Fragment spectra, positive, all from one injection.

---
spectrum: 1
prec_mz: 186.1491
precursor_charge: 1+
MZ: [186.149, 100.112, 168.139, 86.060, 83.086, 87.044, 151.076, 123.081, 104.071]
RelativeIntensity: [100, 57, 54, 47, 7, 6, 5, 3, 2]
annotation: ["C10H20NO2+ precursor", "C6H14N+ (C4H6O2 lost)", "C10H18NO+ (H2O lost)", "C4H8NO+", "C6H11+", "C4H7O2+ (C6H13N lost)", null, "C8H11O+ (C2H9NO lost)", "C4H10NO2+ (C6H10 lost)"]
Assignment: The ion is C10H20NO2+. tR 274 s. Energy setting: 30.

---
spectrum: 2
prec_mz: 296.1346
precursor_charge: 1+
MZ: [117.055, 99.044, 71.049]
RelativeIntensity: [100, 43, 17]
annotation: ["C5H9O3+", "C5H7O2+", "C4H7O+"]
Assignment: The ion is C11H22NO8+. tR 275 s. Energy setting: 30.

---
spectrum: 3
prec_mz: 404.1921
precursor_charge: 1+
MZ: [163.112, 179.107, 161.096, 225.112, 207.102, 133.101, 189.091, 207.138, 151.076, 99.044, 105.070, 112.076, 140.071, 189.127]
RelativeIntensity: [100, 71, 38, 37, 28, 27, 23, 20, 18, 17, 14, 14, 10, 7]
annotation: ["C11H15O+", "C11H15O2+", "C11H13O+", "C12H17O4+", "C12H15O3+", "C10H13+", "C12H13O2+", "C13H19O2+", "C9H11O2+", "C5H7O2+", "C8H9+", null, null, "C13H17O+"]
Assignment: The ion is C18H30NO9+. tR 275 s. Energy setting: 30.

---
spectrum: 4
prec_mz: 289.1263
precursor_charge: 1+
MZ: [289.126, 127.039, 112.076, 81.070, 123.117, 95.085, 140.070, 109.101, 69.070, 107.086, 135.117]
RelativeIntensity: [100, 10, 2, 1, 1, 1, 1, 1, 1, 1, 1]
annotation: ["C11H22NaO7+ precursor", "C6H7O3+", null, "C6H9+", "C9H15+", "C7H11+", null, "C8H13+", "C5H9+", "C8H11+", "C10H15+"]
Assignment: Likely formula C11H22O7 ([M+Na]+, ion C11H22NaO7+). Another ion of the same compound would help confirm this. tR 275 s. Energy setting: 30.

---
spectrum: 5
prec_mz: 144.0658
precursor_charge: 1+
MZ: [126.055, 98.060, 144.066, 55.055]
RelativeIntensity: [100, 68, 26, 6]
annotation: ["C6H8NO2+ (H2O lost)", "C5H8NO+ (CH2O2 lost)", "C6H10NO3+ precursor", "C4H7+ (C2H3NO3 lost)"]
Assignment: The ion is C6H10NO3+. tR 275 s. Energy setting: 30.

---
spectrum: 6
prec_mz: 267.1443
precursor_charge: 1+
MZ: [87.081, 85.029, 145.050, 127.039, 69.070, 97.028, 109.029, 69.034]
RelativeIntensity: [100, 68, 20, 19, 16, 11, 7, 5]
annotation: ["C5H11O+", "C4H5O2+", "C6H9O4+", "C6H7O3+", "C5H9+", "C5H5O2+", "C6H5O2+", "C4H5O+"]
Assignment: Likely formula C11H22O7 ([M+H]+, ion C11H23O7+). tR 275 s. Energy setting: 30.
Structure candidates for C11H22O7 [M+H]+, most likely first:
  2-(hydroxymethyl)-6-(4-hydroxypentoxy)oxane-3,4,5-triol, CC(O)CCCOC1OC(CO)C(O)C(O)C1O 15%
  CC(CCO)COC1OC(CO)C(O)C(O)C1O (in silico) 3%
  none of these 82%

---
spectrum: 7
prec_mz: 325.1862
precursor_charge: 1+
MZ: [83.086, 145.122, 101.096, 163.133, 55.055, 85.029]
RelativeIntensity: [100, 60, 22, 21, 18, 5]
annotation: ["C6H11+", "C8H17O2+", "C6H13O+", "C8H19O3+", "C4H7+", "C4H5O2+"]
Assignment: Likely formula C14H28O8 ([M+H]+, ion C14H29O8+). tR 275 s. Energy setting: 30.

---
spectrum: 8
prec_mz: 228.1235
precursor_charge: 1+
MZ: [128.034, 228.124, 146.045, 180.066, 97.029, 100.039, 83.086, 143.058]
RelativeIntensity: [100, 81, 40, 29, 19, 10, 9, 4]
annotation: ["C5H6NO3+", "C11H18NO4+ precursor", "C5H8NO4+ (C6H10 lost)", "C9H10NO3+ (C2H8O lost)", "C5H5O2+", "C4H6NO2+", "C6H11+", null]
Assignment: The ion is C11H18NO4+. tR 276 s. Energy setting: 30.

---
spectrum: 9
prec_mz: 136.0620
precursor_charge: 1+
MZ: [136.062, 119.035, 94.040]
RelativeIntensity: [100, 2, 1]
annotation: ["C5H6N5+ precursor", "C5H3N4+ (NH3 lost)", "C4H4N3+ (CH2N2 lost)"]
Assignment: The ion is C5H6N5+. tR 276 s. Energy setting: 30.

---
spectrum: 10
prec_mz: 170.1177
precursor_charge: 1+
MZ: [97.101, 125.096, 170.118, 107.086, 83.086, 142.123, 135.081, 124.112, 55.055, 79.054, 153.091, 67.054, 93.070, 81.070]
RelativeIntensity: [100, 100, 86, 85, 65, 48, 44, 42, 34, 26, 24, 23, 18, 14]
annotation: ["C7H13+ (C2H3NO2 lost)", "C8H13O+ (CH3NO lost)", "C9H16NO2+ precursor", "C8H11+ (CH5NO2 lost)", "C6H11+ (C3H5NO2 lost)", "C8H16NO+ (CO lost)", "C9H11O+ (H2O + NH3 lost)", "C8H14N+ (CH2O2 lost)", "C4H7+", "C6H7+ (C3H9NO2 lost)", "C9H13O2+ (NH3 lost)", "C5H7+", "C7H9+ (C2H7NO2 lost)", "C6H9+ (C3H7NO2 lost)"]
Assignment: The ion is C9H16NO2+. tR 276 s. Energy setting: 30.

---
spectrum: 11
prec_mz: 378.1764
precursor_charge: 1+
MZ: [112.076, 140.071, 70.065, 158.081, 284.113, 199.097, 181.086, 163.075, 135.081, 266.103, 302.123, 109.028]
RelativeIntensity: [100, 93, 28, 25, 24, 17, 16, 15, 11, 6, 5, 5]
annotation: ["C6H10NO+", "C7H10NO2+", "C4H8N+", "C7H12NO3+", "C13H18NO6+ (C3H10O3 lost)", "C10H15O4+", "C10H13O3+", "C10H11O2+", "C9H11O+", "C13H16NO5+", "C13H20NO7+ (C3H8O2 lost)", "C6H5O2+"]
Assignment: The ion is C16H28NO9+. Likely class: Carboxylic acids and derivatives. tR 276 s. Energy setting: 30.

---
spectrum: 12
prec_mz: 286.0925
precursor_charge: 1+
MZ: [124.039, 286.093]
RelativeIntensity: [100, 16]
annotation: ["C6H6NO2+", "C12H16NO7+ precursor"]
Assignment: The ion is C12H16NO7+. tR 277 s. Energy setting: 30.
Structure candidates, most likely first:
  N-Glucosylnicotinate, O=C(O)c1ccc[n+](C2OC(CO)C(O)C(O)C2O)c1 as [M]+ 30%
  Buchananine, O=C(OCC1OC(O)C(O)C(O)C1O)c1cccnc1 as [M+H]+ 5%
  O=C(OC1OC(CO)C(O)C(O)C1O)c1cccnc1 as [M+H]+ (in silico) 3%
  none of these 62%

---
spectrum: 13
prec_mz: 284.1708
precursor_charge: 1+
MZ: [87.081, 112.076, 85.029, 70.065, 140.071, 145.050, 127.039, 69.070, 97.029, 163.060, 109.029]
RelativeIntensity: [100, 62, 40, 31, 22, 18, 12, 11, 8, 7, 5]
annotation: ["C5H11O+", null, "C4H5O2+", null, null, "C6H9O4+", "C6H7O3+", "C5H9+", "C5H5O2+", null, "C6H5O2+"]
Assignment: The ion is C11H26NO7+. Likely class: Fatty Acyls. tR 277 s. Energy setting: 30.

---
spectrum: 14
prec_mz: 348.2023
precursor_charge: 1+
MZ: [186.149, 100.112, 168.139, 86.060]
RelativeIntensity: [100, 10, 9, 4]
annotation: ["C10H20NO2+", "C6H14N+", "C10H18NO+", "C4H8NO+"]
Assignment: The ion is C16H30NO7+. Likely class: Fatty Acyls. tR 277 s. Energy setting: 30.

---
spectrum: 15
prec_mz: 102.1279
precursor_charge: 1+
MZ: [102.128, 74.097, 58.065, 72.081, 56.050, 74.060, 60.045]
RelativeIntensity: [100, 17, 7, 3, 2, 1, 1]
annotation: ["C6H16N+ precursor", "C4H12N+ (C2H4 lost)", "C3H8N+ (C3H8 lost)", "C4H10N+ (C2H6 lost)", null, null, null]
Assignment: Likely formula C6H15N ([M+H]+, ion C6H16N+). tR 277 s. Energy setting: 30.
Structure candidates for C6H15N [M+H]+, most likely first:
  Triethylamine, CCN(CC)CC 45%
  none of these 55%

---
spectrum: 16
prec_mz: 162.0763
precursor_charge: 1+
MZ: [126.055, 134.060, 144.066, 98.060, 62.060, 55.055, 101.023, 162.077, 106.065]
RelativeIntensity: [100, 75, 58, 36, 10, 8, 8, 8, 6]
annotation: ["C6H8NO2+ (2 H2O lost)", null, "C6H10NO3+ (H2O lost)", "C5H8NO+ (CH2O2 + H2O lost)", "C2H8NO+", "C4H7+", "C4H5O3+ (C2H7NO lost)", "C6H12NO4+ precursor", null]
Assignment: Likely formula C6H11NO4 ([M+H]+, ion C6H12NO4+). tR 277 s. Energy setting: 30.
Structure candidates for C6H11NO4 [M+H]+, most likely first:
  4-(2-aminoethoxy)-4-oxobutanoic acid, NCCOC(=O)CCC(=O)O 10%
  4-(2-hydroxyethylamino)-4-oxobutanoic acid, O=C(O)CCC(=O)NCCO 7%
  none of these 83%

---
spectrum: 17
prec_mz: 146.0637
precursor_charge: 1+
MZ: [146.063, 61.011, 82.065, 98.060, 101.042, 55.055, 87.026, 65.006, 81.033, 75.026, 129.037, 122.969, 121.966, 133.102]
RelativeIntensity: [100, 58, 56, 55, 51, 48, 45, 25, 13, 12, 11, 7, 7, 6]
annotation: ["C6H12NOS+ precursor", "C2H5S+ (C4H7NO lost)", "C5H8N+ (CH4OS lost)", "C5H8NO+ (CH4S lost)", "C5H9S+ (CH3NO lost)", "C4H7+ (C2H5NOS lost)", "C4H7S+ (C2H5NO lost)", "CH5OS+ (C5H7N lost)", "C5H5O+ (CH7NS lost)", "C3H7S+ (C3H5NO lost)", "C6H9OS+ (NH3 lost)", null, null, null]
Assignment: The ion is C6H12NOS+. tR 278 s. Energy setting: 30.

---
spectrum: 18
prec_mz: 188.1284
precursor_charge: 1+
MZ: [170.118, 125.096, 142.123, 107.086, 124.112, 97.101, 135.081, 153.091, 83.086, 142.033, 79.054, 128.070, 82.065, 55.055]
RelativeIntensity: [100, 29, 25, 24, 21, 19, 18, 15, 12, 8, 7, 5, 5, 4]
annotation: ["C9H16NO2+ (H2O lost)", "C8H13O+ (CH5NO2 lost)", "C8H16NO+ (CH2O2 lost)", "C8H11+ (CH7NO3 lost)", "C8H14N+ (CH2O2 + H2O lost)", "C7H13+ (C2H5NO3 lost)", "C9H11O+ (2 H2O + NH3 lost)", "C9H13O2+ (H2O + NH3 lost)", "C6H11+", null, "C6H7+", "C6H10NO2+ (C3H8O lost)", "C5H8N+", "C4H7+"]
Assignment: Likely formula C9H17NO3 ([M+H]+, ion C9H18NO3+). Likely class: Fatty Acyls. tR 278 s. Energy setting: 30.
Structure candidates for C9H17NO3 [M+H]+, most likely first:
  9-amino-9-oxononanoic acid, NC(=O)CCCCCCCC(=O)O 35%
  8-amino-7-oxononanoic acid, CC(N)C(=O)CCCCCC(=O)O 7%
  8-amino-2-methyl-8-oxooctanoic acid, CC(CCCCCC(N)=O)C(=O)O 5%
  none of these 53%

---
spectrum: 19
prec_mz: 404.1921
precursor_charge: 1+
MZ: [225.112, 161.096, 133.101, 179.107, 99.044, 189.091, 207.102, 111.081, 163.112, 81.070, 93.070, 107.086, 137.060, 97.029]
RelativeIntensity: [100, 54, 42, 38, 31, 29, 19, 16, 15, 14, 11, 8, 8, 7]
annotation: ["C12H17O4+", "C11H13O+", "C10H13+", "C11H15O2+", "C5H7O2+", "C12H13O2+", "C12H15O3+", "C7H11O+", "C11H15O+", "C6H9+", "C7H9+", "C8H11+", "C8H9O2+", "C5H5O2+"]
Assignment: Likely formula C18H26O9 ([M+NH4]+, ion C18H30NO9+). tR 278 s. Energy setting: 30.

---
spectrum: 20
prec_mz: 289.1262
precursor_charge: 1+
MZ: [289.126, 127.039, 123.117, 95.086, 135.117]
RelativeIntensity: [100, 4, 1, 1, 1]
annotation: ["C11H22NaO7+ precursor", "C6H7O3+", "C9H15+", "C7H11+", "C10H15+"]
Assignment: Likely formula C11H22O7 ([M+Na]+, ion C11H22NaO7+). Another ion of the same compound would help confirm this. tR 278 s. Energy setting: 30.

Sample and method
Organism: Arabidopsis thaliana
Mass spectrometer: Thermo Q Exactive HF hybrid Orbitrap
Sample metadata: method: HILIC amide, positive mode; material: plant tissue
Project: Arabidopsis Nit1 knockout metabolomics
